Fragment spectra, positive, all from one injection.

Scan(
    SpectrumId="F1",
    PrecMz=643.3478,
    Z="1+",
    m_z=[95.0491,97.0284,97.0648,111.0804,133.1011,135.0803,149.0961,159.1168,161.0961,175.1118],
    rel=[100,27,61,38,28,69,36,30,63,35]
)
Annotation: Ion formula C36H51O10+; adduct and structure open. Class: Steroids and steroid derivatives. Observed at 207 s.
Peak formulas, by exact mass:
  95.0491: C6H7O+
  97.0284: C5H5O2+
  97.0648: C6H9O+
  111.0804: C7H11O+
  133.1011: C10H13+
  135.0803: C9H11O+
  149.0961: C10H13O+
  159.1168: C12H15+
  161.0961: C11H13O+
  175.1118: C12H15O+

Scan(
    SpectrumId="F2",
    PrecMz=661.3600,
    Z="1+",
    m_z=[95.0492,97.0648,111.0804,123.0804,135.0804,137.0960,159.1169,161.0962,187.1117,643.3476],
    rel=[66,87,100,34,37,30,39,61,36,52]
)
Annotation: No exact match. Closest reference: 3-Epi-Isocucurbitacin D, CC(C)(O)C=CC(=O)C(C)(O)C1C(O)CC2(C)C3CC=C4C(CC(=O)C(O)C4(C)C)C3(C)C(=O)CC12C ([M+H-H2O]+ 499.3054), shifted by +162.0528 (+C6H10O5). Ion formula C36H53O11+. Most simply a hexose added (glycoside), position undetermined. Treat the relationship as a lead only. Observed at 207 s.
Peak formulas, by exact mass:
  95.0492: C6H7O+
  97.0648: C6H9O+
  111.0804: C7H11O+
  123.0804: C8H11O+
  135.0804: C9H11O+
  137.0960: C9H13O+
  159.1169: C12H15+
  161.0962: C11H13O+
  187.1117: C13H15O+
  643.3476: C36H51O10+

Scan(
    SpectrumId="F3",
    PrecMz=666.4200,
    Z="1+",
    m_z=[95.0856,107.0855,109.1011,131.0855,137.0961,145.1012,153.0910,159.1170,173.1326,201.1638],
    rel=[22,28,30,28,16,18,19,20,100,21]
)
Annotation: Level 3: related to the [M+NH4]+ ion of a known compound, C=C(C)C(O)CCC(C)(O)C1(O)CCC2(C)C1C(OC(C)=O)CC1C3(C)CCC(OC(=O)CC(=O)O)C(C)(C)C3CCC12C, with +CO (+27.9949 Da). Formula C36H56O10, [M+NH4]+. Treat the relationship as a lead only. Observed at 210 s.
Peak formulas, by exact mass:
  95.0856: C7H11+
  107.0855: C8H11+
  109.1011: C8H13+
  131.0855: C10H11+
  137.0961: C9H13O+
  145.1012: C11H13+
  153.0910: C9H13O2+
  159.1170: C12H15+
  173.1326: C13H17+
  201.1638: C15H21+

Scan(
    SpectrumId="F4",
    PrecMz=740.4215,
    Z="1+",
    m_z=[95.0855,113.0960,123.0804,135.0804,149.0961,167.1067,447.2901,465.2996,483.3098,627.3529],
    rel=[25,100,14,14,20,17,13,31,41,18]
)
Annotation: C38H58O13, [M+NH4]+: Arvenin II or an isomer (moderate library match). CC(=O)OC(C)(C)CCC(=O)C(C)(O)C1C(O)CC2(C)C3CC=C4C(CC(OC5OC(CO)C(O)C(O)C5O)C(=O)C4(C)C)C3(C)C(=O)CC12C. Observed at 212 s.
Peak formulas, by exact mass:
  95.0855: C7H11+
  113.0960: C7H13O+
  123.0804: C8H11O+
  135.0804: C9H11O+
  149.0961: C10H13O+
  167.1067: C10H15O2+
  483.3098: C30H43O5+

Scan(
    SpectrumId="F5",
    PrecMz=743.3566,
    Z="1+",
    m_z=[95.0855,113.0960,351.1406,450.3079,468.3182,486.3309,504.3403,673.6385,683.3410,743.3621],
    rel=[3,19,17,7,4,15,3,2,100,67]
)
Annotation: Not annotated. Observed at 206 s.

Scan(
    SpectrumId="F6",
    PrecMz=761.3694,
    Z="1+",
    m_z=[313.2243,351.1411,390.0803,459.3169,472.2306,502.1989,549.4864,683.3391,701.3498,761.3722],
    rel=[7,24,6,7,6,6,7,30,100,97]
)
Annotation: Ion C38H58NaO14+, likely [M+Na]+ of C38H58O14; structure open. Observed at 213 s.
Peak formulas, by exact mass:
  351.1411: C16H24NaO7+
  683.3391: C36H52NaO11+
  701.3498: C36H54NaO12+
  761.3722: C38H58NaO14+ (precursor)
Candidates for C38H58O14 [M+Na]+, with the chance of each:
  CC(=O)OC(C)(C)C=CC(=O)C(C)(O)C1C(O)CC2(C)C3C(O)C=C4C(CC(OC5OC(CO)C(O)C(O)C5O)C(O)C4(C)C)C3(C)C(=O)CC12C (in silico) 10%
  other 90%

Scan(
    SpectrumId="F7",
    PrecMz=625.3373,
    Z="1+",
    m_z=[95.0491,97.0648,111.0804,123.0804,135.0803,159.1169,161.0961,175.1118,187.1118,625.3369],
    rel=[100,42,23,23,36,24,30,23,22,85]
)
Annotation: Ion formula C36H49O9+; adduct and structure open. Observed at 208 s.
Peak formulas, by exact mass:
  95.0491: C6H7O+
  97.0648: C6H9O+
  111.0804: C7H11O+
  123.0804: C8H11O+
  135.0803: C9H11O+
  159.1169: C12H15+
  161.0961: C11H13O+
  175.1118: C12H15O+
  187.1118: C13H15O+
  625.3369: C36H49O9+ (precursor)

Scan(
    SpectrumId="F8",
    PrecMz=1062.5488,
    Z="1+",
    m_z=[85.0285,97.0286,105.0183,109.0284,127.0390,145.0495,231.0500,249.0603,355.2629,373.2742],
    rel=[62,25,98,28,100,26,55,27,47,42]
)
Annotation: Ion C51H84NO22+, likely [M+NH4]+ of C51H80O22; structure open. Observed at 214 s.
Peak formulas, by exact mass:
  85.0285: C4H5O2+
  97.0286: C5H5O2+
  105.0183: C3H5O4+
  109.0284: C6H5O2+
  127.0390: C6H7O3+
  145.0495: C6H9O4+
  231.0500: C9H11O7+
  249.0603: C9H13O8+
  355.2629: C24H35O2+
  373.2742: C24H37O3+

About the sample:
Organism: Cucumis melo
Acquired on: Q Exactive
Treatment: Bacillus velezensis FZB42
Material: root, start section
Time: 5 days
Title: bacterized roots
